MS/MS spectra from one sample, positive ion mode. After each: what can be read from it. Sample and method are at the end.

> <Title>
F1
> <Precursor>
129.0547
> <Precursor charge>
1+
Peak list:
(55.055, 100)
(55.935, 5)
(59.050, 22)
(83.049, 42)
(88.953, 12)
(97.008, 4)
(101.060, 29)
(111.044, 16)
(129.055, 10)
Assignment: The ion is C6H9O3+. Likely class: Lactones. Possibly formed in the source. Confidence 1.00. tR 3.9 min.

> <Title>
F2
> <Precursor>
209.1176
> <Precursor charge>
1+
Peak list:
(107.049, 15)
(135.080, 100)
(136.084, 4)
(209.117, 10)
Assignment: The ion is C12H17O3+. Confidence 0.99. tR 4.0 min.

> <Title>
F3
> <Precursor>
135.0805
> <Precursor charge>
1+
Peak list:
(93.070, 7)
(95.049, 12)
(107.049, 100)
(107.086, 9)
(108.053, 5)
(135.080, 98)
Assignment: The ion is C9H11O+. Confidence 1.00. tR 4.0 min.

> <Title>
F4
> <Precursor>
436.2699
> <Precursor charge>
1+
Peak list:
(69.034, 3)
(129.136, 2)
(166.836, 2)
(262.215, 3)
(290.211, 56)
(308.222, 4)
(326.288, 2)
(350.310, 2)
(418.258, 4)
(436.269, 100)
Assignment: Likely formula C24H37NO6 ([M+H]+, ion C24H38NO6+). Confidence 0.74. tR 4.0 min.

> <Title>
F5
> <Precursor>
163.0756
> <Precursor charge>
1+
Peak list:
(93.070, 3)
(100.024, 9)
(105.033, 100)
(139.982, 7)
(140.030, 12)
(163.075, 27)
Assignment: The ion is C10H11O2+. Confidence 0.94. tR 4.2 min.
Ranked candidates: 3-hydroxypropyl benzoate, O=C(OCCCO)c1ccccc1 as [M+H-H2O]+ 5%; Benzoylacetone, CC(=O)CC(=O)c1ccccc1 as [M+H]+ 5%; Allyl benzoate, C=CCOC(=O)c1ccccc1 as [M+H]+ 4%; none of these 86%

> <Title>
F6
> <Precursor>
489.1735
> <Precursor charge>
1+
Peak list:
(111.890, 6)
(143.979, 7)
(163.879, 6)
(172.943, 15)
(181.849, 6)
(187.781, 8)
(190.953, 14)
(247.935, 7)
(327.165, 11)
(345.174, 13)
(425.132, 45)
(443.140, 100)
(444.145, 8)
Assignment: No annotation. tR 4.2 min.

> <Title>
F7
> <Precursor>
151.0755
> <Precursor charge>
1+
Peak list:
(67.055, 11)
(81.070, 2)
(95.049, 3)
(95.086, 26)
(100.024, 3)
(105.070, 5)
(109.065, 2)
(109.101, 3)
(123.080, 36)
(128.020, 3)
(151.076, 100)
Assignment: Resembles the [M+H]+ spectrum of 4-Methylcatechol (Cc1ccc(O)c(O)c1, m/z 125.0597); the precursor differs by +C2H2. So [M+H]+ of C9H10O2. Likely change: C2H2 more (two carbons and a double bond). The scaffold is a hypothesis. tR 4.3 min.

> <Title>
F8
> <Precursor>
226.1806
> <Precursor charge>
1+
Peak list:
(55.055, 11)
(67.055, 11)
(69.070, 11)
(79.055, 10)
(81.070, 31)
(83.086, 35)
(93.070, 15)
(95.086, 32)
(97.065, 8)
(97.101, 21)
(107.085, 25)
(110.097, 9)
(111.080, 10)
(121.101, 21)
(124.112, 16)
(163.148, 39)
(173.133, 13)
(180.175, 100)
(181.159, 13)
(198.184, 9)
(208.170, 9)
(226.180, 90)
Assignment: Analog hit: FA 13:1;O2 | [M+H-H2O]+ | delta -0.9840 | +HN -O. Ion formula C13H24NO2+. Reads as O replaced by NH (such as acid to amide). The formula is firmer than the structure. tR 4.3 min.

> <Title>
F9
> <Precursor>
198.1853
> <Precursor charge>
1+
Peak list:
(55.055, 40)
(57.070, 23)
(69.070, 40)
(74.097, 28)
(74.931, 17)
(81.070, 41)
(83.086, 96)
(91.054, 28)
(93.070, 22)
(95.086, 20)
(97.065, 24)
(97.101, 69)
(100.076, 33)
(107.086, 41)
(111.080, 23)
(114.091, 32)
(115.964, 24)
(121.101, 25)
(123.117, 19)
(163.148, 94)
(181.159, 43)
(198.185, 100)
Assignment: The ion is C12H24NO+. Confidence 1.00. tR 4.3 min.
Ranked candidates for C12H25NO2 [M+H-H2O]+: 3-hydroxydodecanamide, CCCCCCCCCC(O)CC(N)=O 7%; CCCCCCC(O)CCCCC(N)=O (in silico) 3%; none of these 90%

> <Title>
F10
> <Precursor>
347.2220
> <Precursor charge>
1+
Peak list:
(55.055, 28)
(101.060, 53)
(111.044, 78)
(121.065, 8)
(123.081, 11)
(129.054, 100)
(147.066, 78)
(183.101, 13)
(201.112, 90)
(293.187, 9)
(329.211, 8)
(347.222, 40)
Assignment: The ion is C21H31O4+. Confidence 0.97. tR 4.3 min.

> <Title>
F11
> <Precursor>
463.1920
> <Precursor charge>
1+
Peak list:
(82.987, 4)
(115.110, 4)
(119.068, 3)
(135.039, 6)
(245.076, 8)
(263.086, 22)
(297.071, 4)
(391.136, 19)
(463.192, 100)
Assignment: Unassigned. tR 4.3 min.

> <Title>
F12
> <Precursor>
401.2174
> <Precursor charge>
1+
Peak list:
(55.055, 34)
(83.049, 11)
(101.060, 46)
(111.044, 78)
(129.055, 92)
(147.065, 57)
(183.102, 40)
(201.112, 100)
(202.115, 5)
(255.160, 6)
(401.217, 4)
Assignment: The ion is C20H33O8+. Likely class: Carboxylic acids and derivatives. Confidence 1.00. tR 4.3 min.

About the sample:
Organism or sample type: Homo sapiens
Mass spectrometer: Q Exactive
Preparation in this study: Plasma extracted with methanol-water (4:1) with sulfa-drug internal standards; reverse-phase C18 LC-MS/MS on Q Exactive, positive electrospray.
Sample: clinical group: sleep deprivation; extract: methanol-water (4:1); method: C18 positive mode Q Exactive; time: Visit1; sampling clock time: 5:20; material: blood plasma
Data set: ONR Primary - Human-Plasma
